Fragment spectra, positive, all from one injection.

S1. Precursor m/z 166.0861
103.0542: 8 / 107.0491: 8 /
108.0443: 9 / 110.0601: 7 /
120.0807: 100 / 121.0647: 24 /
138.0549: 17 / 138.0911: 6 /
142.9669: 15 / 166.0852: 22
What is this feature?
Ion C9H12NO2+, likely [M+H]+ of C9H11NO2; structure open. It comes off at 0.1 min.
Ranked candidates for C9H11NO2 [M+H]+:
  Phenylalanine, NC(Cc1ccccc1)C(=O)O 0.48
  other 0.52
Peaks:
  103.0542 C8H7+ (CH5NO2 lost)
  107.0491 C7H7O+ (C2H5NO lost)
  108.0443 C6H6NO+ (C3H6O lost)
  110.0601 C6H8NO+ (C3H4O lost)
  120.0807 C8H10N+ (CH2O2 lost)
  121.0647 C8H9O+ (CH3NO lost)
  138.0549 C7H8NO2+ (C2H4 lost)
  138.0911 C8H12NO+ (CO lost)
  166.0852 C9H12NO2+ (precursor)

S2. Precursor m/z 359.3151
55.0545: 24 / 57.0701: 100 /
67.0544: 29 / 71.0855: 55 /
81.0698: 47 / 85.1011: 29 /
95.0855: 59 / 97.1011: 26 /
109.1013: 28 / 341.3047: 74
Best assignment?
Ion C21H43O4+, likely [M+H]+ of C21H42O4; structure open. Class: Glycerolipids. It comes off at 0.1 min.
Peaks:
  55.0545 C4H7+
  57.0701 C4H9+
  67.0544 C5H7+
  71.0855 C5H11+
  81.0698 C6H9+
  85.1011 C6H13+
  95.0855 C7H11+
  97.1011 C7H13+
  109.1013 C8H13+
  341.3047 C21H41O3+ (H2O lost)

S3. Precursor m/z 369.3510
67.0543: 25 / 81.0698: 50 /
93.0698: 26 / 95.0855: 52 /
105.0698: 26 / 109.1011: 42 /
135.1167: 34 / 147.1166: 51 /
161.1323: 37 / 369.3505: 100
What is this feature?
Composition C27H45+; not identified further. Class: Steroids and steroid derivatives. It comes off at 0.1 min.
Peaks:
  67.0543 C5H7+
  81.0698 C6H9+
  93.0698 C7H9+
  95.0855 C7H11+
  105.0698 C8H9+
  109.1011 C8H13+
  135.1167 C10H15+
  147.1166 C11H15+
  161.1323 C12H17+
  369.3505 C27H45+ (precursor)

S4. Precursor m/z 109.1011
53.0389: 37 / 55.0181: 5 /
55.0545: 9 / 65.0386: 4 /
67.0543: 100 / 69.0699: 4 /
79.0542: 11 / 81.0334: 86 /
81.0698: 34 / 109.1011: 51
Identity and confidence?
Composition C8H13+; not identified further. Possibly formed in the source. It comes off at 0.1 min.
Peaks:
  53.0389 C4H5+ (C4H8 lost)
  55.0545 C4H7+ (C4H6 lost)
  65.0386 C5H5+ (C3H8 lost)
  67.0543 C5H7+ (C3H6 lost)
  79.0542 C6H7+ (C2H6 lost)
  81.0698 C6H9+ (C2H4 lost)
  109.1011 C8H13+ (precursor)

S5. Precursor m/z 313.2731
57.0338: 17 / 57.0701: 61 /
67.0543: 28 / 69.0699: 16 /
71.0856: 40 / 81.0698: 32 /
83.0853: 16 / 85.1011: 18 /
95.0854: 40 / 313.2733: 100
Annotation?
Composition C19H37O3+; not identified further. Class: Glycerolipids. It comes off at 0.1 min.
Peaks:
  57.0338 C3H5O+
  57.0701 C4H9+
  67.0543 C5H7+
  69.0699 C5H9+
  71.0856 C5H11+
  81.0698 C6H9+
  83.0853 C6H11+
  85.1011 C6H13+
  95.0854 C7H11+
  313.2733 C19H37O3+ (precursor)

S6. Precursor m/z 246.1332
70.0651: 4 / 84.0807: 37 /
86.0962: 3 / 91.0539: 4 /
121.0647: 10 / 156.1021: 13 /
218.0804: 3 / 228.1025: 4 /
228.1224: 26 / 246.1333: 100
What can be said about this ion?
Best ion formula, uncertain: C11H20NO5+. It comes off at 0.1 min.
Peaks:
  70.0651 C4H8N+ (C7H12O5 lost)
  84.0807 C5H10N+ (C6H10O5 lost)
  86.0962 C5H12N+ (C6H8O5 lost)
  91.0539 C7H7+ (C4H13NO5 lost)
  121.0647 C8H9O+ (C3H11NO4 lost)
  156.1021 C8H14NO2+ (C3H6O3 lost)
  228.1224 C11H18NO4+ (H2O lost)
  246.1333 C11H20NO5+ (precursor)

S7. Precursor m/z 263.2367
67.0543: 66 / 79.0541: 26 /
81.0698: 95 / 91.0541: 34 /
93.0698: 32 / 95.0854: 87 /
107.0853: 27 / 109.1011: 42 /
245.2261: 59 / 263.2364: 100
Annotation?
Composition C18H31O+; not identified further. Class: Fatty Acyls. It comes off at 0.1 min.
Peaks:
  67.0543 C5H7+ (C13H24O lost)
  79.0541 C6H7+ (C12H24O lost)
  81.0698 C6H9+ (C12H22O lost)
  91.0541 C7H7+ (C11H24O lost)
  93.0698 C7H9+ (C11H22O lost)
  95.0854 C7H11+ (C11H20O lost)
  107.0853 C8H11+ (C10H20O lost)
  109.1011 C8H13+ (C10H18O lost)
  245.2261 C18H29+ (H2O lost)
  263.2364 C18H31O+ (precursor)

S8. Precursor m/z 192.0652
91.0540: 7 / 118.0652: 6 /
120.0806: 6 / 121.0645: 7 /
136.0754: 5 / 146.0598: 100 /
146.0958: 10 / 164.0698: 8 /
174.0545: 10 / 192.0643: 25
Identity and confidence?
Ion C10H10NO3+, likely [M+H]+ of C10H9NO3; structure open. It comes off at 0.1 min.
Ranked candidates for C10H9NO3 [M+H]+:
  (2-oxo-2,3-dihydro-1H-indol-3-yl)acetic acid, O=C(O)CC1C(O)=Nc2ccccc21 0.47
  5-hydroxyindole-3-acetic acid, O=C(O)Cc1c[nH]c2ccc(O)cc12 0.10
  other 0.43
Peaks:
  91.0540 C7H7+ (C3H3NO3 lost)
  118.0652 C8H8N+ (C2H2O3 lost)
  120.0806 C8H10N+ (C2O3 lost)
  121.0645 C8H9O+ (C2HNO2 lost)
  136.0754 C8H10NO+ (C2O2 lost)
  146.0598 C9H8NO+ (CH2O2 lost)
  164.0698 C9H10NO2+ (CO lost)
  174.0545 C10H8NO2+ (H2O lost)
  192.0643 C10H10NO3+ (precursor)

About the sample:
Organism: Mus musculus
MS platform: Q Exactive
Preparation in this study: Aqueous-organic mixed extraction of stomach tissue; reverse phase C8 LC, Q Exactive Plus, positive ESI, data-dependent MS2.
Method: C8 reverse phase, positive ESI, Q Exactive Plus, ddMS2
Material: stomach tissue
Project: Mice GIMap Stomach Positive
